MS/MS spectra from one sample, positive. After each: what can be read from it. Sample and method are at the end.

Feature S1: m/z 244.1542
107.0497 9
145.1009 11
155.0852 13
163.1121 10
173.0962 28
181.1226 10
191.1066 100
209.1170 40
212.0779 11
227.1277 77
Ion C12H22NO4+, likely [M+NH4]+ of C12H18O4; structure open. Eluted at 5.7 min.
Assigned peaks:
  107.0497 = C7H7O+
  145.1009 = C11H13+ (loss of CH9NO4)
  155.0852 = C12H11+ (loss of H11NO4)
  163.1121 = C11H15O+ (loss of CH7NO3)
  173.0962 = C12H13O+ (loss of H9NO3)
  181.1226 = C11H17O2+ (loss of CH5NO2)
  191.1066 = C12H15O2+ (loss of 2 H2O + NH3)
  209.1170 = C12H17O3+ (loss of H2O + NH3)
  227.1277 = C12H19O4+ (loss of NH3)

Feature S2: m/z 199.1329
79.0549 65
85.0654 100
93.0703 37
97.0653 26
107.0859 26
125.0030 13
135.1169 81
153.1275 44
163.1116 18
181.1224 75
The ion is C11H19O3+. Eluted at 7.0 min.
Assigned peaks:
  79.0549 = C6H7+
  85.0654 = C5H9O+
  93.0703 = C7H9+
  97.0653 = C6H9O+
  107.0859 = C8H11+ (loss of C3H8O3)
  135.1169 = C10H15+ (loss of CH2O2 + H2O)
  153.1275 = C10H17O+ (loss of CH2O2)
  163.1116 = C11H15O+ (loss of 2 H2O)
  181.1224 = C11H17O2+ (loss of H2O)

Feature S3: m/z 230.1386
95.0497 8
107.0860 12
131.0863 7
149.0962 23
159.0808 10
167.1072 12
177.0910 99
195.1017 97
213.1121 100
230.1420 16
The ion is C11H20NO4+. Eluted at 4.6 min.
Assigned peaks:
  95.0497 = C6H7O+
  107.0860 = C8H11+
  131.0863 = C10H11+ (loss of CH9NO4)
  149.0962 = C10H13O+ (loss of CH7NO3)
  159.0808 = C11H11O+ (loss of H9NO3)
  167.1072 = C10H15O2+ (loss of CH5NO2)
  177.0910 = C11H13O2+ (loss of 2 H2O + NH3)
  195.1017 = C11H15O3+ (loss of H2O + NH3)
  213.1121 = C11H17O4+ (loss of NH3)
  230.1420 = C11H20NO4+ (precursor)

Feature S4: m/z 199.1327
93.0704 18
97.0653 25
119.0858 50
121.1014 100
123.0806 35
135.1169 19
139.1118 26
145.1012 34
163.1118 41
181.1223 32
The ion is C11H19O3+. Eluted at 5.9 min.
Assigned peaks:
  93.0704 = C7H9+
  97.0653 = C6H9O+
  119.0858 = C9H11+ (loss of C2H8O3)
  121.1014 = C9H13+ (loss of C2H6O3)
  123.0806 = C8H11O+ (loss of C3H8O2)
  135.1169 = C10H15+ (loss of CH2O2 + H2O)
  139.1118 = C9H15O+ (loss of C2H4O2)
  145.1012 = C11H13+ (loss of 3 H2O)
  163.1118 = C11H15O+ (loss of 2 H2O)
  181.1223 = C11H17O2+ (loss of H2O)

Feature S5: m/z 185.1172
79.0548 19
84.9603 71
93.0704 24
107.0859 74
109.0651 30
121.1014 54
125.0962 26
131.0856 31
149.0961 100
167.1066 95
The ion is C10H17O3+. Eluted at 4.7 min.
Assigned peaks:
  79.0548 = C6H7+
  93.0704 = C7H9+ (loss of C3H8O3)
  107.0859 = C8H11+ (loss of C2H6O3)
  109.0651 = C7H9O+ (loss of C3H8O2)
  121.1014 = C9H13+ (loss of CH2O2 + H2O)
  125.0962 = C8H13O+ (loss of C2H4O2)
  131.0856 = C10H11+ (loss of 3 H2O)
  149.0961 = C10H13O+ (loss of 2 H2O)
  167.1066 = C10H15O2+ (loss of H2O)

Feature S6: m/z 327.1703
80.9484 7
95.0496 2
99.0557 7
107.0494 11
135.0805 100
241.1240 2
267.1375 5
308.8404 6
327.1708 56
Ion C19H23N2O3+, likely [M+H]+ of C19H22N2O3; structure open. Class: Benzene and substituted derivatives. Eluted at 6.5 min.
Assigned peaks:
  99.0557 = C4H7N2O+
  107.0494 = C7H7O+
  135.0805 = C9H11O+
  327.1708 = C19H23N2O3+ (precursor)
Chance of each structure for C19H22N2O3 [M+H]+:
  CC(C)(c1ccc(O)cc1)c1ccc(OCC2CN=C(N)O2)cc1 (in silico), p=0.20
  something else, p=0.80

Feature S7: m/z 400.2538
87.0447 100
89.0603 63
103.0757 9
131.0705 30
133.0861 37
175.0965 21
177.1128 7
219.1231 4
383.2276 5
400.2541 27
Ion C17H38NO9+, likely [M+NH4]+ of C17H34O9; structure open. Eluted at 4.5 min.
Assigned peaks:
  87.0447 = C4H7O2+
  89.0603 = C4H9O2+
  103.0757 = C5H11O2+
  131.0705 = C6H11O3+
  133.0861 = C6H13O3+
  175.0965 = C8H15O4+
  177.1128 = C8H17O4+
  400.2541 = C17H38NO9+ (precursor)
Chance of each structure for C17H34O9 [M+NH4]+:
  COCCOCCOCCOCCOCCOCCOCCC(=O)OC, p=0.30
  something else, p=0.70

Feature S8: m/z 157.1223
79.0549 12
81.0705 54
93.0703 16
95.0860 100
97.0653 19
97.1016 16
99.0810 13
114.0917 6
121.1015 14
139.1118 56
Ion C9H17O2+, likely [M+H]+ of C9H16O2; structure open. Eluted at 5.2 min.
Assigned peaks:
  79.0549 = C6H7+ (loss of C3H10O2)
  81.0705 = C6H9+ (loss of C3H8O2)
  93.0703 = C7H9+ (loss of C2H8O2)
  95.0860 = C7H11+ (loss of C2H6O2)
  97.0653 = C6H9O+ (loss of C3H8O)
  97.1016 = C7H13+ (loss of C2H4O2)
  99.0810 = C6H11O+ (loss of C3H6O)
  121.1015 = C9H13+ (loss of 2 H2O)
  139.1118 = C9H15O+ (loss of H2O)

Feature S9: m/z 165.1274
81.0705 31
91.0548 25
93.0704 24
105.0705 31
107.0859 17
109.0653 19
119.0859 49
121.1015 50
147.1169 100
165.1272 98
The ion is C11H17O+. Class: Organooxygen compounds. Possibly formed in the source. Eluted at 6.9 min.
Assigned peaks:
  81.0705 = C6H9+ (loss of C5H8O)
  91.0548 = C7H7+ (loss of C4H10O)
  93.0704 = C7H9+ (loss of C4H8O)
  105.0705 = C8H9+ (loss of C3H8O)
  107.0859 = C8H11+ (loss of C3H6O)
  109.0653 = C7H9O+ (loss of C4H8)
  119.0859 = C9H11+ (loss of C2H6O)
  121.1015 = C9H13+ (loss of C2H4O)
  147.1169 = C11H15+ (loss of H2O)
  165.1272 = C11H17O+ (precursor)

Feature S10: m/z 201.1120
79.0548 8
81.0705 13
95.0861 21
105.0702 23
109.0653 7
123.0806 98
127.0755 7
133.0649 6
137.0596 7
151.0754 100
The ion is C10H17O4+. Eluted at 5.8 min.
Assigned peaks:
  79.0548 = C6H7+
  81.0705 = C6H9+
  95.0861 = C7H11+
  105.0702 = C8H9+ (loss of C2H8O4)
  109.0653 = C7H9O+ (loss of C3H8O3)
  123.0806 = C8H11O+ (loss of C2H6O3)
  127.0755 = C7H11O2+ (loss of C3H6O2)
  133.0649 = C9H9O+ (loss of CH8O3)
  137.0596 = C8H9O2+ (loss of C2H8O2)
  151.0754 = C9H11O2+ (loss of CH6O2)

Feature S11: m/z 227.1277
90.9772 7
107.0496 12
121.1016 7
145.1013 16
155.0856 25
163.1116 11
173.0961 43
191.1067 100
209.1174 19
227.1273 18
The ion is C12H19O4+. Eluted at 5.7 min.
Assigned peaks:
  107.0496 = C7H7O+
  121.1016 = C9H13+
  145.1013 = C11H13+ (loss of CH6O4)
  155.0856 = C12H11+ (loss of H8O4)
  163.1116 = C11H15O+ (loss of CH2O2 + H2O)
  173.0961 = C12H13O+ (loss of 3 H2O)
  191.1067 = C12H15O2+ (loss of 2 H2O)
  209.1174 = C12H17O3+ (loss of H2O)
  227.1273 = C12H19O4+ (precursor)

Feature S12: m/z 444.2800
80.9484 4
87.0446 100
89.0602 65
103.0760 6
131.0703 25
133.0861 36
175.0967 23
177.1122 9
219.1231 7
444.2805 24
Ion C19H42NO10+, likely [M+NH4]+ of C19H38O10; structure open. Eluted at 4.8 min.
Assigned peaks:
  87.0446 = C4H7O2+
  89.0602 = C4H9O2+
  103.0760 = C5H11O2+
  131.0703 = C6H11O3+
  133.0861 = C6H13O3+
  175.0967 = C8H15O4+
  177.1122 = C8H17O4+
  219.1231 = C10H19O5+
  444.2805 = C19H42NO10+ (precursor)
Chance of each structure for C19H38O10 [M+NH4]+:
  COCCOCCOCCOCCOCCOCCOCCOCCC(=O)OC, p=0.14
  OCCOCCOCCOCCOCCOCCOCCOCCOCC1CO1, p=0.05
  something else, p=0.81

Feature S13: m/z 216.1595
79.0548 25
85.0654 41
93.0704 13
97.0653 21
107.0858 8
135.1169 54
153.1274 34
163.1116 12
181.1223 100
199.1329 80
Ion C11H22NO3+, likely [M+NH4]+ of C11H18O3; structure open. Class: Lactones. Eluted at 7.0 min.
Assigned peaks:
  79.0548 = C6H7+
  85.0654 = C5H9O+
  93.0704 = C7H9+
  97.0653 = C6H9O+
  107.0858 = C8H11+
  135.1169 = C10H15+ (loss of CH7NO3)
  153.1274 = C10H17O+ (loss of CH5NO2)
  163.1116 = C11H15O+ (loss of 2 H2O + NH3)
  181.1223 = C11H17O2+ (loss of H2O + NH3)
  199.1329 = C11H19O3+ (loss of NH3)

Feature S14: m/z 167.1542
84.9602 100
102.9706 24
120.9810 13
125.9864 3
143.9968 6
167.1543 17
No confident match or formula. Eluted at 7.2 min.

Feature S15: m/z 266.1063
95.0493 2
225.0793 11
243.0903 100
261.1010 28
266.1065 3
No annotation. Eluted at 6.3 min.

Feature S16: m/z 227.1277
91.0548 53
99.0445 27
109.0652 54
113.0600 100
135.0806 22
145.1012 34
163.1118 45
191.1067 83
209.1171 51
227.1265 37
Ion C12H19O4+, likely [M+H]+ of C12H18O4; structure open. Eluted at 5.0 min.
Assigned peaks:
  91.0548 = C7H7+
  99.0445 = C5H7O2+
  109.0652 = C7H9O+
  113.0600 = C6H9O2+
  135.0806 = C9H11O+ (loss of C3H8O3)
  145.1012 = C11H13+ (loss of CH6O4)
  163.1118 = C11H15O+ (loss of CH2O2 + H2O)
  191.1067 = C12H15O2+ (loss of 2 H2O)
  209.1171 = C12H17O3+ (loss of H2O)
  227.1265 = C12H19O4+ (precursor)

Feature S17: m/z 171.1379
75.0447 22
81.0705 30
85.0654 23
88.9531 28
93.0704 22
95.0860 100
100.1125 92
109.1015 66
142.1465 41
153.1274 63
Ion C10H19O2+, likely [M+H]+ of C10H18O2; structure open. Eluted at 6.5 min.
Assigned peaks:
  75.0447 = C3H7O2+ (loss of C7H12)
  81.0705 = C6H9+ (loss of C4H10O2)
  85.0654 = C5H9O+ (loss of C5H10O)
  93.0704 = C7H9+ (loss of C3H10O2)
  95.0860 = C7H11+ (loss of C3H8O2)
  109.1015 = C8H13+ (loss of C2H6O2)
  153.1274 = C10H17O+ (loss of H2O)
Chance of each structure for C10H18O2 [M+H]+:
  3-propan-2-ylheptane-2,6-dione, CC(=O)CCC(C(C)=O)C(C)C, p=0.17
  delta-Decalactone, CCCCCC1CCCC(=O)O1, p=0.08
  decane-2,9-dione, CC(=O)CCCCCCC(C)=O, p=0.04
  something else, p=0.71

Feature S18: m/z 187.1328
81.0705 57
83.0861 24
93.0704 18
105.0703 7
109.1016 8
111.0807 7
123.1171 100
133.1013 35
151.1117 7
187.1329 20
Ion C10H19O3+, likely [M+H]+ of C10H18O3; structure open. Eluted at 6.3 min.
Assigned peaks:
  81.0705 = C6H9+
  83.0861 = C6H11+
  93.0704 = C7H9+ (loss of C3H10O3)
  105.0703 = C8H9+ (loss of C2H10O3)
  109.1016 = C8H13+ (loss of C2H6O3)
  111.0807 = C7H11O+ (loss of C3H8O2)
  123.1171 = C9H15+ (loss of CH2O2 + H2O)
  133.1013 = C10H13+ (loss of 3 H2O)
  151.1117 = C10H15O+ (loss of 2 H2O)
  187.1329 = C10H19O3+ (precursor)

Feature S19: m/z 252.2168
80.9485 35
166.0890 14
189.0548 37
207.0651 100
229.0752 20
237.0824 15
No confident match or formula. Eluted at 5.3 min.

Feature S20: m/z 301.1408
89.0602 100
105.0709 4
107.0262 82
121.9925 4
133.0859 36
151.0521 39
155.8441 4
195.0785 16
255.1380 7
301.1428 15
Ion C12H26ClO6+, likely [M+H]+ of C12H25ClO6; structure open. Class: Organooxygen compounds. Eluted at 4.5 min.
Assigned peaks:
  89.0602 = C4H9O2+
  105.0709 = C8H9+
  107.0262 = C4H8ClO+
  133.0859 = C6H13O3+
  151.0521 = C6H12ClO2+
  195.0785 = C8H16ClO3+
  301.1428 = C12H26ClO6+ (precursor)
Chance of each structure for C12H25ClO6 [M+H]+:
  OCCOCCOCCOCCOCCOCCCl, p=0.48
  something else, p=0.52

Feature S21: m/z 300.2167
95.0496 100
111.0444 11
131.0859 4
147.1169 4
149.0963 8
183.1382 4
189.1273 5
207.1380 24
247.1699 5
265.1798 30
Ion C16H30NO4+, likely [M+NH4]+ of C16H26O4; structure open. Eluted at 7.2 min.
Assigned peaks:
  95.0496 = C6H7O+
  111.0444 = C6H7O2+
  131.0859 = C10H11+
  147.1169 = C11H15+
  149.0963 = C10H13O+
  183.1382 = C11H19O2+
  189.1273 = C13H17O+
  207.1380 = C13H19O2+ (loss of C3H11NO2)
  247.1699 = C16H23O2+ (loss of 2 H2O + NH3)
  265.1798 = C16H25O3+ (loss of H2O + NH3)

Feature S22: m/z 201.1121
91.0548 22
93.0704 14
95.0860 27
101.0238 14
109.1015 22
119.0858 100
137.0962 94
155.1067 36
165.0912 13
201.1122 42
The ion is C10H17O4+. Eluted at 4.8 min.
Assigned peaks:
  91.0548 = C7H7+
  93.0704 = C7H9+
  95.0860 = C7H11+
  101.0238 = C4H5O3+
  109.1015 = C8H13+ (loss of C2H4O4)
  119.0858 = C9H11+ (loss of CH6O4)
  137.0962 = C9H13O+ (loss of CH2O2 + H2O)
  155.1067 = C9H15O2+ (loss of CH2O2)
  165.0912 = C10H13O2+ (loss of 2 H2O)
  201.1122 = C10H17O4+ (precursor)

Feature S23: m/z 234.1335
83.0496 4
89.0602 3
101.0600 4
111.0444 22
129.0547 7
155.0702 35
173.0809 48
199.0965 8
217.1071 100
The ion is C10H20NO5+. Eluted at 4.6 min.
Assigned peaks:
  111.0444 = C6H7O2+
  129.0547 = C6H9O3+
  155.0702 = C8H11O3+ (loss of C2H9NO2)
  173.0809 = C8H13O4+ (loss of C2H7NO)
  199.0965 = C10H15O4+ (loss of H2O + NH3)
  217.1071 = C10H17O5+ (loss of NH3)

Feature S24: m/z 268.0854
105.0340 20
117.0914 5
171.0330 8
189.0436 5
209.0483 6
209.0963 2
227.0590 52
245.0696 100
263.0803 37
No confident match or formula. Eluted at 5.3 min.

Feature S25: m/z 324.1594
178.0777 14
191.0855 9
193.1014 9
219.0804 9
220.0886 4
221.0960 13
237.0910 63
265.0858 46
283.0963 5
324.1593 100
The ion is C20H22NO3+. Eluted at 5.1 min.
Assigned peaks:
  178.0777 = C14H10+•
  191.0855 = C15H11+
  193.1014 = C15H13+
  219.0804 = C16H11O+
  221.0960 = C16H13O+
  237.0910 = C16H13O2+ (loss of C4H9NO)
  265.0858 = C17H13O3+ (loss of C3H9N)
  324.1593 = C20H22NO3+ (precursor)

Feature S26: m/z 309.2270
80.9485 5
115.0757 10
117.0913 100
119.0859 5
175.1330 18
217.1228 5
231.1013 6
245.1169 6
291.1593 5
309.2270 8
Ion C15H33O6+, likely [M+H]+ of C15H32O6; structure open. Class: Organooxygen compounds. Eluted at 5.4 min.
Assigned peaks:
  115.0757 = C6H11O2+
  117.0913 = C6H13O2+
  119.0859 = C9H11+
  175.1330 = C9H19O3+
  309.2270 = C15H33O6+ (precursor)
Chance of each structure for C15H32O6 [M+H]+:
  PPG (5), CC(O)COC(C)COC(C)COC(C)COC(C)CO, p=0.19
  OCCCOCCCOCCCOCCCOCCCO, p=0.10
  CC(O)COCC(C)OC(C)COCC(C)OC(C)CO, p=0.08
  CC(O)COC(C)COCC(C)OCC(C)OCC(C)O, p=0.05
  CC(O)COCC(C)OCC(C)OCC(C)OCC(C)O (in silico), p=0.03
  something else, p=0.55

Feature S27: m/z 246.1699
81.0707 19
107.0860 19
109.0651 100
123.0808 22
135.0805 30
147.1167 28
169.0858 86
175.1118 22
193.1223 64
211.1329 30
Ion C12H24NO4+, likely [M+NH4]+ of C12H20O4; structure open. Eluted at 5.2 min.
Assigned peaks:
  81.0707 = C6H9+
  107.0860 = C8H11+
  109.0651 = C7H9O+
  123.0808 = C8H11O+
  135.0805 = C9H11O+
  147.1167 = C11H15+ (loss of CH9NO4)
  169.0858 = C9H13O3+ (loss of C3H11NO)
  175.1118 = C12H15O+ (loss of H9NO3)
  193.1223 = C12H17O2+ (loss of 2 H2O + NH3)
  211.1329 = C12H19O3+ (loss of H2O + NH3)

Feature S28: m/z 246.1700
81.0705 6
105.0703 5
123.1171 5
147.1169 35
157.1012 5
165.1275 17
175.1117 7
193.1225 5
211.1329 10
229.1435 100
The ion is C12H24NO4+. Eluted at 6.9 min.
Assigned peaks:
  81.0705 = C6H9+
  105.0703 = C8H9+
  123.1171 = C9H15+
  147.1169 = C11H15+ (loss of CH9NO4)
  157.1012 = C12H13+ (loss of H11NO4)
  165.1275 = C11H17O+ (loss of CH7NO3)
  175.1117 = C12H15O+ (loss of H9NO3)
  193.1225 = C12H17O2+ (loss of 2 H2O + NH3)
  211.1329 = C12H19O3+ (loss of H2O + NH3)
  229.1435 = C12H21O4+ (loss of NH3)

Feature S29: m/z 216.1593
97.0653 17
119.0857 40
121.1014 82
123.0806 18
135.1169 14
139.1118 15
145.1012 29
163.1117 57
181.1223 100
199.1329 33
Ion C11H22NO3+, likely [M+NH4]+ of C11H18O3; structure open. Eluted at 5.9 min.
Assigned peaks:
  97.0653 = C6H9O+
  119.0857 = C9H11+ (loss of C2H11NO3)
  121.1014 = C9H13+ (loss of C2H9NO3)
  123.0806 = C8H11O+ (loss of C3H11NO2)
  135.1169 = C10H15+ (loss of CH7NO3)
  139.1118 = C9H15O+ (loss of C2H7NO2)
  145.1012 = C11H13+ (loss of H9NO3)
  163.1117 = C11H15O+ (loss of 2 H2O + NH3)
  181.1223 = C11H17O2+ (loss of H2O + NH3)
  199.1329 = C11H19O3+ (loss of NH3)
Chance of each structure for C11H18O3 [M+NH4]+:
  5-(6-oxoheptyl)oxolan-2-one, CC(=O)CCCCCC1CCC(=O)O1, p=0.30
  undecane-2,5,10-trione, CC(=O)CCCCC(=O)CCC(C)=O, p=0.12
  CC(=O)CCCCC1OC(=O)CC1C (in silico), p=0.04
  something else, p=0.54

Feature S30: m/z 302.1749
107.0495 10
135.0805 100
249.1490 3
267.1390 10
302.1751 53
The ion is C18H24NO3+. Class: Benzene and substituted derivatives. Eluted at 5.9 min.
Assigned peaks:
  107.0495 = C7H7O+
  135.0805 = C9H11O+
  267.1390 = C18H19O2+ (loss of H2O + NH3)
  302.1751 = C18H24NO3+ (precursor)

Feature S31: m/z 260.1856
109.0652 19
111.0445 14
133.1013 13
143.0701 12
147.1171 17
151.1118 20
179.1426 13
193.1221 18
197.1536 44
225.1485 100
Ion C13H26NO4+, likely [M+NH4]+ of C13H22O4; structure open. Eluted at 6.9 min.
Assigned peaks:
  109.0652 = C7H9O+
  111.0445 = C6H7O2+
  133.1013 = C10H13+
  143.0701 = C7H11O3+
  147.1171 = C11H15+
  151.1118 = C10H15O+
  179.1426 = C12H19O+ (loss of CH7NO3)
  193.1221 = C12H17O2+ (loss of CH9NO2)
  197.1536 = C12H21O2+ (loss of CH5NO2)
  225.1485 = C13H21O3+ (loss of H2O + NH3)

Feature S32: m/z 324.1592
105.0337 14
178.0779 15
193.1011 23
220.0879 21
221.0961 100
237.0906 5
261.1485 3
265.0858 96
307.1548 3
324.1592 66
The ion is C20H22NO3+. Eluted at 4.4 min.
Assigned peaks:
  105.0337 = C7H5O+
  178.0779 = C14H10+•
  193.1011 = C15H13+
  221.0961 = C16H13O+
  265.0858 = C17H13O3+ (loss of C3H9N)
  324.1592 = C20H22NO3+ (precursor)

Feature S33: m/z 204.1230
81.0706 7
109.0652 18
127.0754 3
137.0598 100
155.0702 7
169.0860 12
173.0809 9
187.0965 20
The ion is C9H18NO4+. Eluted at 4.6 min.
Assigned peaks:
  81.0706 = C6H9+
  109.0652 = C7H9O+ (loss of C2H9NO3)
  137.0598 = C8H9O2+ (loss of CH9NO2)
  155.0702 = C8H11O3+ (loss of CH7NO)
  169.0860 = C9H13O3+ (loss of H2O + NH3)
  173.0809 = C8H13O4+ (loss of CH5N)
  187.0965 = C9H15O4+ (loss of NH3)

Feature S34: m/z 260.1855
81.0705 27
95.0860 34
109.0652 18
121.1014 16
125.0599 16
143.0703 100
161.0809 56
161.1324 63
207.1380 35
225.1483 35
Ion C13H26NO4+, likely [M+NH4]+ of C13H22O4; structure open. Eluted at 6.0 min.
Assigned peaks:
  81.0705 = C6H9+
  95.0860 = C7H11+
  109.0652 = C7H9O+
  121.1014 = C9H13+
  125.0599 = C7H9O2+
  143.0703 = C7H11O3+
  161.0809 = C7H13O4+ (loss of C6H13N)
  161.1324 = C12H17+ (loss of CH9NO4)
  207.1380 = C13H19O2+ (loss of 2 H2O + NH3)
  225.1483 = C13H21O3+ (loss of H2O + NH3)

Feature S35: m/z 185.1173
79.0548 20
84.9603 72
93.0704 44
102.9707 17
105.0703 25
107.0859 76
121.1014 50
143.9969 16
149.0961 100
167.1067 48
The ion is C10H17O3+. Eluted at 5.2 min.
Assigned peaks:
  79.0548 = C6H7+
  93.0704 = C7H9+ (loss of C3H8O3)
  105.0703 = C8H9+ (loss of C2H8O3)
  107.0859 = C8H11+ (loss of C2H6O3)
  121.1014 = C9H13+ (loss of CH2O2 + H2O)
  149.0961 = C10H13O+ (loss of 2 H2O)
  167.1067 = C10H15O2+ (loss of H2O)

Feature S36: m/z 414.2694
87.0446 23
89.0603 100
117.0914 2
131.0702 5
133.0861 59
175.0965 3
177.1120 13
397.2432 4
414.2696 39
The ion is C18H40NO9+. Eluted at 4.6 min.
Assigned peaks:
  87.0446 = C4H7O2+
  89.0603 = C4H9O2+
  131.0702 = C6H11O3+
  133.0861 = C6H13O3+
  177.1120 = C8H17O4+
  414.2696 = C18H40NO9+ (precursor)
Chance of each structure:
  C=COCCOCCOCCOCCOCCOCCOCCOCCO as [M+NH4]+, p=0.45
  NCCOCCOCCOCCOCCOCCOCCOCCOCCO as [M+H]+, p=0.21
  CCCC(=O)OCCOCCOCCOCCOCCOCCOCCO as [M+NH4]+, p=0.04
  something else, p=0.30

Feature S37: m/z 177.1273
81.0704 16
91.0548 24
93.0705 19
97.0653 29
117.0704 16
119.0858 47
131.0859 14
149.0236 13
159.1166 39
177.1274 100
The ion is C12H17O+. Eluted at 7.1 min.
Assigned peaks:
  81.0704 = C6H9+ (loss of C6H8O)
  91.0548 = C7H7+ (loss of C5H10O)
  93.0705 = C7H9+ (loss of C5H8O)
  97.0653 = C6H9O+ (loss of C6H8)
  117.0704 = C9H9+ (loss of C3H8O)
  119.0858 = C9H11+ (loss of C3H6O)
  131.0859 = C10H11+ (loss of C2H6O)
  159.1166 = C12H15+ (loss of H2O)
  177.1274 = C12H17O+ (precursor)

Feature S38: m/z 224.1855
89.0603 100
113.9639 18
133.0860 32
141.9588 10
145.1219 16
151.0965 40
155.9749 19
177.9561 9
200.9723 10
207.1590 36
Best structure, with high confidence: Triethylene glycol monobutyl ether, CCCCOCCOCCOCCO (C10H22O4, [M+NH4]+). Class: Organooxygen compounds. Eluted at 5.3 min.
Assigned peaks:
  89.0603 = C4H9O2+ (piece *CCOCCO)
  145.1219 = C8H17O2+ (piece *CCOCCOCCCC)
  151.0965 = C6H15O4+ (piece *OCCOCCOCCO)
  207.1590 = C10H23O4+ (loss of NH3)
Chance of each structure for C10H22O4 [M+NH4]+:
  Triethylene glycol monobutyl ether, CCCCOCCOCCOCCO, p=0.98
  something else, p=0.02

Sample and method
Instrument: Q Exactive
Run type: blank
Dataset: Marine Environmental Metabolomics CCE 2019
